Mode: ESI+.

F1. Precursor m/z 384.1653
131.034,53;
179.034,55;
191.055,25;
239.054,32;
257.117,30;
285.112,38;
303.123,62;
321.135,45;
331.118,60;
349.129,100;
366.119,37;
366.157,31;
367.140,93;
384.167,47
Ion formula C18H26NO8+; adduct and structure open. Estimated probability 1.00. Retention 3.8 min.
Peaks:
131.034 C5H7O4+
179.034 C9H7O4+
191.055 C7H11O6+
257.117 C16H17O3+
285.112 C17H17O4+ loss of CH9NO4
303.123 C17H19O5+ loss of CH7NO3
321.135 C17H21O6+ loss of CH5NO2
331.118 C18H19O6+ loss of 2 H2O + NH3
349.129 C18H21O7+ loss of H2O + NH3
366.157 C18H24NO7+ loss of H2O
367.140 C18H23O8+ loss of NH3
384.167 C18H26NO8+ (precursor)

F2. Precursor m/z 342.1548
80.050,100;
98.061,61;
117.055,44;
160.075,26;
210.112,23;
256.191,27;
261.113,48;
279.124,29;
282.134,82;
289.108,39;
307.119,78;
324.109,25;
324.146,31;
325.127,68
No confident match or formula. Retention 3.8 min.

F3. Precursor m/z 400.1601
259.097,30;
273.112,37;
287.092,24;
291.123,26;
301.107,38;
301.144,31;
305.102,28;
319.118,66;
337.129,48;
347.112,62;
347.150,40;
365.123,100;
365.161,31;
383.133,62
Likely formula C18H22O9 ([M+NH4]+, ion C18H26NO9+). Estimated probability 0.98. Retention 3.8 min.
Peaks:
259.097 C15H15O4+
273.112 C16H17O4+
287.092 C16H15O5+
291.123 C16H19O5+
301.107 C17H17O5+ loss of CH9NO4
305.102 C16H17O6+ loss of C2H9NO3
319.118 C17H19O6+ loss of CH7NO3
337.129 C17H21O7+ loss of CH5NO2
365.123 C18H21O8+ loss of H2O + NH3

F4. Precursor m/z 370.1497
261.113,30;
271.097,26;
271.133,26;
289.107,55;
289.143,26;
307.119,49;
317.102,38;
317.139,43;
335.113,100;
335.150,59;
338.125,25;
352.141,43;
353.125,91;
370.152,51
Ion formula C17H24NO8+; adduct and structure open. Estimated probability 0.99. Retention 3.8 min.
Peaks:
261.113 C15H17O4+
271.097 C16H15O4+ loss of CH9NO4
289.107 C16H17O5+ loss of CH7NO3
307.119 C16H19O6+ loss of CH5NO2
317.102 C17H17O6+ loss of 2 H2O + NH3
335.113 C17H19O7+ loss of H2O + NH3
338.125 C16H20NO7+ loss of CH4O
352.141 C17H22NO7+ loss of H2O
353.125 C17H21O8+ loss of NH3
370.152 C17H24NO8+ (precursor)

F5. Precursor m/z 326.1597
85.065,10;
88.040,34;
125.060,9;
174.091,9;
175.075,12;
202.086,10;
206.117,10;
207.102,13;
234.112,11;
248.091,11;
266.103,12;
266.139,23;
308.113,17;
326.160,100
Ion formula C16H24NO6+; adduct and structure open. Estimated probability 0.99. Retention 3.7 min.
Peaks:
85.065 C5H9O+
88.040 C3H6NO2+
125.060 C7H9O2+
175.075 C11H11O2+
206.117 C12H16NO2+
207.102 C12H15O3+
266.103 C13H16NO5+ loss of C3H8O
266.139 C14H20NO4+ loss of C2H4O2
326.160 C16H24NO6+ (precursor)

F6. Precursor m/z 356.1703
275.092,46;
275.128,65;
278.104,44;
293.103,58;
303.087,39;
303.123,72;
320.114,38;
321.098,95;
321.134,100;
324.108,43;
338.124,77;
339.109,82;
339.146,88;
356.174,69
Ion formula C17H26NO7+; adduct and structure open. Estimated probability 1.00. Retention 3.7 min.
Peaks:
275.092 C15H15O5+ loss of C2H11NO2
275.128 C16H19O4+ loss of CH7NO3
278.104 C14H16NO5+ loss of C3H10O2
293.103 C15H17O6+ loss of C2H9NO
303.123 C17H19O5+ loss of 2 H2O + NH3
321.134 C17H21O6+ loss of H2O + NH3
339.146 C17H23O7+ loss of NH3
356.174 C17H26NO7+ (precursor)

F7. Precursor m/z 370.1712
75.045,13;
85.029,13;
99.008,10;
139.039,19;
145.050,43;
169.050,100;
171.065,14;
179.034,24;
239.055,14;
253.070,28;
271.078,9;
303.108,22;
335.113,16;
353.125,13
Likely formula C14H24O10 ([M+NH4]+, ion C14H28NO10+). Estimated probability 0.90. Retention 3.7 min.
Peaks:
75.045 C3H7O2+
85.029 C4H5O2+
99.008 C4H3O3+
139.039 C7H7O3+
145.050 C6H9O4+
169.050 C8H9O4+
171.065 C8H11O4+
179.034 C9H7O4+
303.108 C13H19O8+ loss of CH9NO2

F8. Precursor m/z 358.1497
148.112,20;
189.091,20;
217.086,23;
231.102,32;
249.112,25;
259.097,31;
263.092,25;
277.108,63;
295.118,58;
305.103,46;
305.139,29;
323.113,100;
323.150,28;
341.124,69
Ion formula C16H24NO8+; adduct and structure open. Estimated probability 1.00. Retention 3.8 min.
Peaks:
189.091 C12H13O2+
217.086 C13H13O3+
231.102 C14H15O3+
259.097 C15H15O4+ loss of CH9NO4
263.092 C14H15O5+ loss of C2H9NO3
277.108 C15H17O5+ loss of CH7NO3
295.118 C15H19O6+ loss of CH5NO2
305.103 C16H17O6+ loss of 2 H2O + NH3
323.113 C16H19O7+ loss of H2O + NH3
341.124 C16H21O8+ loss of NH3

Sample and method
Source given for the study: environmental samples
MS platform: Q Exactive
Preparation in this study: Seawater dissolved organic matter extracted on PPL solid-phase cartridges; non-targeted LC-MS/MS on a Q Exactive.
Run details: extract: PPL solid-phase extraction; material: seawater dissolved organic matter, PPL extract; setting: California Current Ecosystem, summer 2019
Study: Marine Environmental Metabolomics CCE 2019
